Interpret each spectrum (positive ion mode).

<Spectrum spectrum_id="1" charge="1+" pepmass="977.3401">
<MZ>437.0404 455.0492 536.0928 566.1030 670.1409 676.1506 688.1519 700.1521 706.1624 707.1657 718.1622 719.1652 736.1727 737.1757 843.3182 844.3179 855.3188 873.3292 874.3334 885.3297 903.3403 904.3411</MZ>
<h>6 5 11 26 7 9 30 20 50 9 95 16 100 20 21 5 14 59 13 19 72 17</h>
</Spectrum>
Not annotated. It comes off at 256 s.

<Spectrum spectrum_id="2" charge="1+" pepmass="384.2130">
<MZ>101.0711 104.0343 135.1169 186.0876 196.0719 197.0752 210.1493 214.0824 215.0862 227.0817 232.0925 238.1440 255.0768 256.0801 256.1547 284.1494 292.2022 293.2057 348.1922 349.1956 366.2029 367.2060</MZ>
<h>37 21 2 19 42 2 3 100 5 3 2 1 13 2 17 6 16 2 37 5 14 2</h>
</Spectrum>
Ion formula C18H30N3O6+; adduct and structure open. It comes off at 270 s.
Peaks: 366.2029: C18H28N3O5+ (H2O lost) | 348.1922: C18H26N3O4+ (2 H2O lost) | 292.2022: C16H26N3O2+ (C2H4O4 lost) | 284.1494: C14H22NO5+ (C4H8N2O lost) | 256.1547: C13H22NO4+ (C5H8N2O2 lost) | 214.0824: C8H12N3O4+ (C10H18O2 lost) | 196.0719: C8H10N3O3+ (C10H20O3 lost) | 186.0876: C7H12N3O3+ (C11H18O3 lost) | 104.0343: C3H6NO3+ | 101.0711: C4H9N2O+

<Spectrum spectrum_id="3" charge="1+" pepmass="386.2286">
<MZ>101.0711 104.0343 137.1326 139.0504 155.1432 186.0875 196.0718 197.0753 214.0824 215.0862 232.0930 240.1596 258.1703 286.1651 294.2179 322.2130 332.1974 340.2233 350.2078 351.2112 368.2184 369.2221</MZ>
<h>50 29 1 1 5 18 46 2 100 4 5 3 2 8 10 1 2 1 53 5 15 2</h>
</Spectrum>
Ion C18H32N3O6+, likely [M+H]+ of C18H31N3O6; structure open. Likely class: Carboxylic acids and derivatives. It comes off at 287 s.
Peaks: 368.2184: C18H30N3O5+ (H2O lost) | 350.2078: C18H28N3O4+ (2 H2O lost) | 294.2179: C16H28N3O2+ (C2H4O4 lost) | 286.1651: C14H24NO5+ (C4H8N2O lost) | 232.0930: C8H14N3O5+ (C10H18O lost) | 214.0824: C8H12N3O4+ (C10H20O2 lost) | 196.0718: C8H10N3O3+ (C10H22O3 lost) | 186.0875: C7H12N3O3+ | 155.1432: C10H19O+ | 104.0343: C3H6NO3+ | 101.0711: C4H9N2O+
Chance of each structure for C18H31N3O6 [M+H]+: 0.12 CCCCCCCCCC(=O)NC(C(=O)NC1CCNC1=O)C(O)C(=O)O (in silico) | 0.88 something else

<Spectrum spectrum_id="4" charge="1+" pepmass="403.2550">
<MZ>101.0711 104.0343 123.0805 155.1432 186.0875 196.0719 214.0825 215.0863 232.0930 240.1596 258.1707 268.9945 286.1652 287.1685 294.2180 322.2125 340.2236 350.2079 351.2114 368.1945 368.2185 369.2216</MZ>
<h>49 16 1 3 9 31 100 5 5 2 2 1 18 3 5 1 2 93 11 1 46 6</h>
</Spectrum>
Ion formula C18H35N4O6+; adduct and structure open. Another ion of the same compound would help confirm this. It comes off at 287 s.
Peaks: 368.2185: C18H30N3O5+ (H2O + NH3 lost) | 350.2079: C18H28N3O4+ (2 H2O + NH3 lost) | 294.2180: C16H28N3O2+ (C2H7NO4 lost) | 286.1652: C14H24NO5+ (C4H11N3O lost) | 232.0930: C8H14N3O5+ (C10H21NO lost) | 214.0825: C8H12N3O4+ (C10H23NO2 lost) | 196.0719: C8H10N3O3+ | 186.0875: C7H12N3O3+ | 104.0343: C3H6NO3+ | 101.0711: C4H9N2O+

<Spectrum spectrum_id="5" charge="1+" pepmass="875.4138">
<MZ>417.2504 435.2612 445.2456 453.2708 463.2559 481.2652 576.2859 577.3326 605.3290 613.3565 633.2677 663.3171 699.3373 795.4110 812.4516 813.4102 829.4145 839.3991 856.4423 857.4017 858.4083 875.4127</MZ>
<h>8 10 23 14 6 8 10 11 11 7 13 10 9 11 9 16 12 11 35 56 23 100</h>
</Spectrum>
No annotation. It comes off at 291 s.

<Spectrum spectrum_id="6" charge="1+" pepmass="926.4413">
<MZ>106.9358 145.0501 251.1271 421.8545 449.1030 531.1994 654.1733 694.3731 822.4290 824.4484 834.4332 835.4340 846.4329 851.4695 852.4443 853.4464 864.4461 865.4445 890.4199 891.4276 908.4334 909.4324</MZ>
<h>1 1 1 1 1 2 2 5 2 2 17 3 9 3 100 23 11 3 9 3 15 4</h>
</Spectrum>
No confident match or formula. It comes off at 296 s.

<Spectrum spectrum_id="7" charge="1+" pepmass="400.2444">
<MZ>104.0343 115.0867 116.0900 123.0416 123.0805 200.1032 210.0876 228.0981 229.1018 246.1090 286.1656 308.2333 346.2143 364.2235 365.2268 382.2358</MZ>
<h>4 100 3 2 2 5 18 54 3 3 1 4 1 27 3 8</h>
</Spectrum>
Ion C19H34N3O6+, likely [M+H]+ of C19H33N3O6; structure open. Likely class: Carboxylic acids and derivatives. It comes off at 298 s.
Peaks: 364.2235: C19H30N3O4+ (2 H2O lost) | 308.2333: C17H30N3O2+ (C2H4O4 lost) | 228.0981: C9H14N3O4+ (C10H20O2 lost) | 210.0876: C9H12N3O3+ (C10H22O3 lost) | 200.1032: C8H14N3O3+ | 115.0867: C5H11N2O+
Chance of each structure for C19H33N3O6 [M+H]+: 0.12 CCCCCCCCCC(=O)NC(C(=O)NC1CCCNC1=O)C(O)C(=O)O (in silico) | 0.88 something else

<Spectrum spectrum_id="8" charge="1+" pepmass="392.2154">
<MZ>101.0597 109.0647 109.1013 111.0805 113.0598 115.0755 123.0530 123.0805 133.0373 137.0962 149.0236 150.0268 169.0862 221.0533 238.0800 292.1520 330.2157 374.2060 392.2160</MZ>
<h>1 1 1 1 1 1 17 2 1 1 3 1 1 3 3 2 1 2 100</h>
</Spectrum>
Ion formula C18H31N3NaO5+; adduct and structure open. Likely class: Carboxylic acids and derivatives. Another ion of the same compound would help confirm this. It comes off at 305 s.
Peaks: 392.2160: precursor | 374.2060: C18H29N3NaO4+ (H2O lost) | 292.1520: C14H23NNaO4+ (C4H8N2O lost) | 238.0800: C8H13N3NaO4+ (C10H18O lost) | 221.0533: C8H10N2NaO4+ (C10H21NO lost) | 169.0862: C9H13O3+ | 149.0236: C8H5O3+ | 137.0962: C9H13O+ | 123.0805: C8H11O+ | 123.0530: C4H8N2NaO+ | 115.0755: C6H11O2+ | 113.0598: C6H9O2+ | 111.0805: C7H11O+ | 101.0597: C5H9O2+

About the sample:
Sample origin: Pseudomonas sp. GV021
Instrument: Q Exactive
Study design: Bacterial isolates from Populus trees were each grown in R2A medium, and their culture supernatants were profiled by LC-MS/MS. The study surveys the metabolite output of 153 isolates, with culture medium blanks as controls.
Material: culture supernatant
Method: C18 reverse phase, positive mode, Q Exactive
Strain: Pseudomonas sp. GV021
Extract: methanol-water (1:1)
Medium: R2A
Study: Populus trees 153 microbial isolates
Accession: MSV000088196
